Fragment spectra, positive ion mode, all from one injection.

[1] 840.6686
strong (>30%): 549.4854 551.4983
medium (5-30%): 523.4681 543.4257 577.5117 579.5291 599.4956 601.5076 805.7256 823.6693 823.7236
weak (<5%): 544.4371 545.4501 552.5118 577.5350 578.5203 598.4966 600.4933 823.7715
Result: No confident match or formula. It comes off at 9.3 min.

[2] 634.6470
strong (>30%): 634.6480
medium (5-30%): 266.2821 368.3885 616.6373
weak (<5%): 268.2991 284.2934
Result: Ion formula C42H84NO2+; adduct and structure open. It comes off at 9.0 min.

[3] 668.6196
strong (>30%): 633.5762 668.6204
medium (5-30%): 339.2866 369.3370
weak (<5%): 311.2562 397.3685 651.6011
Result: Ion C41H82NO5+, likely [M+NH4]+ of C41H78O5; structure open. It comes off at 9.0 min.

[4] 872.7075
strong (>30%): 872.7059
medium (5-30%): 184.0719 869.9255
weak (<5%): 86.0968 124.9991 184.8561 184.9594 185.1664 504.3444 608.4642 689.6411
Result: [M+H]+ of PC 42:1, C50H98NO8P (rule-based lipid annotation). It comes off at 9.2 min.

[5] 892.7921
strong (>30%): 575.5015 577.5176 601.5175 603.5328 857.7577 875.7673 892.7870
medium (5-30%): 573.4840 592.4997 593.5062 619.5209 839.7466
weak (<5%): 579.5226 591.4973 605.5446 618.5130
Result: Ion C55H106NO7+, likely [M+NH4]+ of C55H102O7; structure open. It comes off at 9.5 min.

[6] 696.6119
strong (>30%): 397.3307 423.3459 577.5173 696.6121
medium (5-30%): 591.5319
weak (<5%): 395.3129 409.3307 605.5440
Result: Ion C42H82NO6+, likely [M+NH4]+ of C42H78O6; structure open. Likely class: Glycerolipids. It comes off at 9.1 min.

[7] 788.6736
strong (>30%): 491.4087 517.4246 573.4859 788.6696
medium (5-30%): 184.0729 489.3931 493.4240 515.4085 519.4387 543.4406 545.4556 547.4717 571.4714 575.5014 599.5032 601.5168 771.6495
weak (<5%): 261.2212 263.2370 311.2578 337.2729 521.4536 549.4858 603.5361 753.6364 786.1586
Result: triacylglycerol; TG 46:4; C49H86O6; [M+NH4]+. Only the total of carbons and double bonds is known. It comes off at 9.4 min.

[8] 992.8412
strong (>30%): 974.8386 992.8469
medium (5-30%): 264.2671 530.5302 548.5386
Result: Ion C60H114NO9+, likely [M+H]+ of C60H113NO9; structure open. It comes off at 9.4 min.
Candidates for C60H113NO9 [M+H]+, with the chance of each: 0.09 CCCCCCCCC=CCCCCCCCC(=O)OCC1OC(OCC(NC(=O)CCCCCCCCCCCCCCCCC)C(O)C=CCCCCCCCCCCCCC)C(O)C(O)C1O (in silico); 0.06 CCCCCCC=CCCCCCCCCCC(=O)OC1C(OCC(NC(=O)CCCCCCCCCCCCCCCCC)C(O)C=CCCCCCCCCCCCCC)OC(CO)C(O)C1O (in silico); 0.85 something else

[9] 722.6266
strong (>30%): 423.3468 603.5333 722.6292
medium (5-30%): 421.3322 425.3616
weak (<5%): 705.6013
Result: Ion C44H84NO6+, likely [M+NH4]+ of C44H80O6; structure open. It comes off at 9.1 min.

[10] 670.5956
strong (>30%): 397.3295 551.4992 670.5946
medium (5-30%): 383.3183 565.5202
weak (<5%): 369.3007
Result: Ion C40H80NO6+, likely [M+NH4]+ of C40H76O6; structure open. It comes off at 9.1 min.

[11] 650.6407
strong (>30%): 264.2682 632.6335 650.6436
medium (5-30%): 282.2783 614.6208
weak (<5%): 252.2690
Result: [M+H]+ of Cer 18:1;O2/24:0, C42H83NO3 (rule-based lipid annotation). Double-bond positions are not determined. It comes off at 9.0 min.

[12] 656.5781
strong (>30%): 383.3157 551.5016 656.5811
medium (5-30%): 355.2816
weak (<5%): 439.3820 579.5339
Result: Ion C39H78NO6+, likely [M+NH4]+ of C39H74O6; structure open. Likely class: Glycerolipids. It comes off at 8.9 min.

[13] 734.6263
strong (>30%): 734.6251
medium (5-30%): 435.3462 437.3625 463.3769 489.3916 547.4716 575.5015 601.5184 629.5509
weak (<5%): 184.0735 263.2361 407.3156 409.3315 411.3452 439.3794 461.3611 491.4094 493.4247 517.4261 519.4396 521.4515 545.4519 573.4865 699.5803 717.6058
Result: triacylglycerol; TG 42:3; C45H80O6; [M+NH4]+. It comes off at 9.1 min.

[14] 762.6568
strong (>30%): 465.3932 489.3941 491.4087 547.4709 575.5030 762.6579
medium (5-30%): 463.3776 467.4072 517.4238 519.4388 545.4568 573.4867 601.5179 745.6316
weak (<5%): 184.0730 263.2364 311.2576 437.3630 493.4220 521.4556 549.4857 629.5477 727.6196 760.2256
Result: [M+NH4]+ of TG 44:3, C47H84O6 (rule-based lipid annotation). Sum composition; the individual chains are not resolved. It comes off at 9.4 min.

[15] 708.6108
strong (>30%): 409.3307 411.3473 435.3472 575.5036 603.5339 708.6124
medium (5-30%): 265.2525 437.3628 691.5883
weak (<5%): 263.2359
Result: [M+NH4]+ of TG 40:2, C43H78O6 (rule-based lipid annotation). It comes off at 8.9 min.

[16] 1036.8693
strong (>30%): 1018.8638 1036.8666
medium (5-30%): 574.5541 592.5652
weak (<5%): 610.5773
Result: Ion C62H118NO10+, likely [M+H]+ of C62H117NO10; structure open. Likely class: Sphingolipids. It comes off at 9.5 min.
Candidates for C62H117NO10 [M+H]+, with the chance of each: 0.30 CCCCCCC=CCCCCCCCCCC(=O)OC1C(OCC(NC(=O)C(O)CCCCCCCCCCCCCCCCCC)C(O)C=CCCCCCCCCCCCCC)OC(CO)C(O)C1O; 0.05 CCCCCCC=CCCCCCCCCCC(=O)OC1C(OCC(NC(=O)C(O)CCCCCCCCCCCCCCCCCCCC)C(O)C=CCCCCCCCCCCC)OC(CO)C(O)C1O; 0.65 something else

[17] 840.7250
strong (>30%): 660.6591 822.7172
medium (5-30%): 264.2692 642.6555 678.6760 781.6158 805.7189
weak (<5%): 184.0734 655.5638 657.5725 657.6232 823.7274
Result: Ion C50H98NO8+, likely [M+H]+ of C50H97NO8; structure open. Likely class: Sphingolipids. It comes off at 8.9 min.

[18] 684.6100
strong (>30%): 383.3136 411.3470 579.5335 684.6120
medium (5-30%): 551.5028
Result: Level 3: TG 38:0 | C41H78O6 | [M+NH4]+. It comes off at 9.2 min.

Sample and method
Organism or sample type: Mus musculus
Time: 24 weeks of age
Treatment: high-fat diet
Strain: C57BL/6
Material: sciatic nerve
Data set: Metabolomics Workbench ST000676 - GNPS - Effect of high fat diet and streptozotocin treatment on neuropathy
